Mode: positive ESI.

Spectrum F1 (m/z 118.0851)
55.932	203
58.064	999	C3H8N+ loss of C2H4O2
60.984	243
62.015	140
65.037	133	C5H5+ loss of 2 H2O + NH3
72.936	22
92.054	271
94.042	102
Call: Ion formula C5H12NO2+; adduct and structure open. Likely class: Carboxylic acids and derivatives. RT 0.5 min.

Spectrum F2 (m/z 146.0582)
50.012	50
51.022	999	C4H3+ loss of C5H5NO
52.024	42
52.999	65
62.013	192
63.022	372	C5H3+ loss of C4H5NO
65.035	214
74.015	104
75.023	28
77.038	559	C6H5+ loss of C3H3NO
89.039	150	C7H5+ loss of C2H3NO
Call: Ion formula C9H8NO+; adduct and structure open. RT 1.1 min.

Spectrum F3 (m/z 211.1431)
53.036	103
55.051	127
56.963	316
58.995	199
69.007	197	C2HN2O+ loss of C9H18O
69.056	367
70.065	999	C4H8N+ loss of C7H11NO2
71.069	58
77.040	83
96.920	111
Call: Ion C11H19N2O2+, likely [M+H]+ of C11H18N2O2; structure open. RT 1.3 min.
Possible structures for C11H18N2O2 [M+H]+ (probability): Cyclo(proline-leucine), CC(C)CC1NC(=O)C2CCCN2C1=O: 21%; none of these: 79%

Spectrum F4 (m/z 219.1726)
51.022	178	C4H3+ loss of C11H20O
55.014	46
65.038	466	C5H5+ loss of C10H18O
66.043	87
67.052	87
77.037	999	C6H5+ loss of C9H18O
78.039	52
79.053	227	C6H7+ loss of C9H16O
91.053	724	C7H7+ loss of C8H16O
92.052	67
93.069	82	C7H9+ loss of C8H14O
94.074	99
102.045	41
102.095	34
103.054	64	C8H7+ loss of C7H16O
104.059	26
105.065	46
115.052	415
117.070	50	C9H9+ loss of C6H14O
118.072	61
127.054	35
128.060	581
129.065	25
130.066	27
131.056	40
141.072	47
151.047	76
153.068	61
Call: Ion formula C15H23O+; adduct and structure open. RT 1.8 min.

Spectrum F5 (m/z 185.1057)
50.013	174
50.029	102
51.022	720	C4H3+ loss of C8H10N2
52.017	133	C3H2N+ loss of C9H11N
53.038	999	C4H5+ loss of C8H8N2
54.031	212
54.040	386
55.039	71
63.022	372	C5H3+ loss of C7H10N2
64.015	56
64.030	168
65.037	836
66.046	282
76.030	152
77.040	439	C6H5+ loss of C6H8N2
78.030	198
79.047	66
80.049	884	C5H6N+ loss of C7H7N
81.056	350
88.014	190
88.028	146
89.038	164	C7H5+ loss of C5H8N2
92.048	224	C6H6N+ loss of C6H7N
93.056	142
98.013	110
105.039	51
107.058	285
112.015	96
114.048	69
115.053	247	C9H7+ loss of C3H6N2
138.041	331
139.051	322
140.050	212	C10H6N+ loss of C2H7N
141.058	54
165.065	55
166.063	121
Call: Ion C12H13N2+, likely [M+H]+ of C12H12N2; structure open. RT 1.9 min.

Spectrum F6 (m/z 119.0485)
50.012	424
51.023	999	C4H3+ loss of C4H4O
51.940	69
53.032	168
61.008	235
62.017	490
63.023	603	C5H3+ loss of C3H4O
65.038	60	C5H5+ loss of C3H2O
73.009	142
74.014	295
75.011	67
77.037	68	C6H5+ loss of C2H2O
Call: Ion C8H7O+, likely [M+H]+ of C8H6O; structure open. RT 2.3 min.

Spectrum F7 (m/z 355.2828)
55.053	999	C4H7+
56.056	140
57.033	296	C3H5O+
57.069	568	C4H9+
58.076	42
59.048	33
61.012	38
65.038	98	C5H5+
67.053	300	C5H7+
67.078	57
69.069	245	C5H9+
70.069	56
71.046	92
71.084	35
72.043	71
79.053	267	C6H7+
81.070	294	C6H9+
82.069	94
87.025	31
87.044	36
88.072	58
91.055	150	C7H7+
96.085	25
106.081	48
107.049	51	C7H7O+
109.100	43	C8H13+
115.070	95
147.087	71
150.118	86
184.238	72
206.083	38
230.090	59
257.115	63
269.122	52
305.114	37
339.205	38
Call: Ion formula C21H39O4+; adduct and structure open. RT 2.5 min.

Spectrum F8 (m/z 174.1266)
51.023	674	C4H3+ loss of C8H13N
63.021	451	C5H3+ loss of C7H13N
64.940	24
65.038	547	C5H5+ loss of C7H11N
66.043	51
68.044	27
74.011	53
75.020	117
76.026	91
77.037	999	C6H5+ loss of C6H11N
78.044	86
79.037	26
80.046	39
86.015	61
87.018	58
89.037	438	C7H5+ loss of C5H11N
89.959	35
90.043	275
91.054	218	C7H7+ loss of C5H9N
101.035	42
102.044	99
103.053	42	C8H7+ loss of C4H9N
104.046	38
115.053	542	C9H7+ loss of C3H9N
116.042	59
116.062	47
126.049	29
127.048	79
128.047	67
130.057	52
131.065	86
140.052	35
142.060	26
145.079	91
Call: Ion formula C12H16N+; adduct and structure open. RT 2.5 min.

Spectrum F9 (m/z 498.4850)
55.055	142	C4H7+
57.069	999	C4H9+
58.064	59
58.072	37
69.069	112	C5H9+
70.064	313
71.067	59
71.085	315	C5H11+
73.026	86
79.050	56
81.070	98	C6H9+
83.082	61
85.101	45	C6H13+
88.074	215
93.054	49	C3H9O3+
93.065	49
95.093	42
102.092	58
105.068	91
106.083	70
158.096	39
183.076	45
185.082	71
186.068	30
195.091	33
208.119	39
217.083	33
224.104	33
226.118	37
254.088	45
260.115	34
276.121	44
287.107	37
332.150	33
375.678	37
399.190	53
Call: Ion formula C31H64NO3+; adduct and structure open. RT 2.9 min.

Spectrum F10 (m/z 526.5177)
55.053	82	C4H7+
56.057	46
57.030	73
57.069	999	C4H9+
58.070	152
67.054	95	C5H7+
68.048	72
68.055	53
69.067	183
70.064	689
71.067	64
71.084	379	C5H11+
72.044	36
81.069	97	C6H9+
82.068	56
85.099	51	C6H13+
88.074	522
95.084	62	C7H11+
97.099	45
102.088	112
108.096	53
125.092	35
158.091	51
163.114	55
167.072	55
171.843	38
185.098	47
204.078	42
233.162	31
235.127	37
248.143	30
326.152	32
352.245	35
377.181	31
382.203	35
480.041	40
Call: Ion formula C33H68NO3+; adduct and structure open. RT 2.9 min.

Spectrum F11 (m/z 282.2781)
53.037	43
55.054	999	C4H7+
57.051	43
57.067	106
60.080	30
67.050	57
69.069	49	C5H9+
72.042	214
77.037	200	C6H5+
79.053	50	C6H7+
93.059	136
97.066	40	C6H9O+ loss of C12H27N
105.069	59	C8H9+ loss of C10H27NO
173.128	100
267.279	69
Call: Ion formula C18H36NO+; adduct and structure open. Possibly formed in the source. RT 3.1 min.

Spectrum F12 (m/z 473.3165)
55.054	23
57.070	999	C4H9+
58.073	21
77.038	253	C6H5+
91.052	72	C7H7+
95.051	35
105.068	75	C8H9+
111.035	29
115.052	25
117.070	73	C9H9+
119.082	22
132.092	24
147.117	85	C11H15+
148.120	23
153.069	37
155.024	274
156.025	21
173.035	158	C7H10O3P+
249.064	213	C13H14O3P+
250.065	27
Call: Ion formula C29H46O3P+; adduct and structure open. Likely class: Benzene and substituted derivatives. RT 3.2 min.

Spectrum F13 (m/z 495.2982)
57.069	999	C4H9+
69.069	85	C5H9+
71.084	104	C5H11+
88.074	225
208.097	79
342.148	114
351.172	105
Call: Ion C29H45NaO3P+, likely [M+Na]+ of C29H45O3P; structure open. Likely class: Benzene and substituted derivatives. Another ion of the same compound would help confirm this. RT 3.2 min.

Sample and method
Species: Antarctic bacteria
Instrument: Agilent QTOF
Study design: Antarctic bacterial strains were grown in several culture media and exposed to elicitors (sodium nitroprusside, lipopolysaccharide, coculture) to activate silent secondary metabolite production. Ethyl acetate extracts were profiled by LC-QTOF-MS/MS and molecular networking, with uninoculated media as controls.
Run details: medium: ES; treatment: lipopolysaccharide (LPS)
Data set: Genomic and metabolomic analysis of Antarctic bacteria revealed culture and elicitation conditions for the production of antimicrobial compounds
Keywords: Metabolome, Antarctic, Bacteria
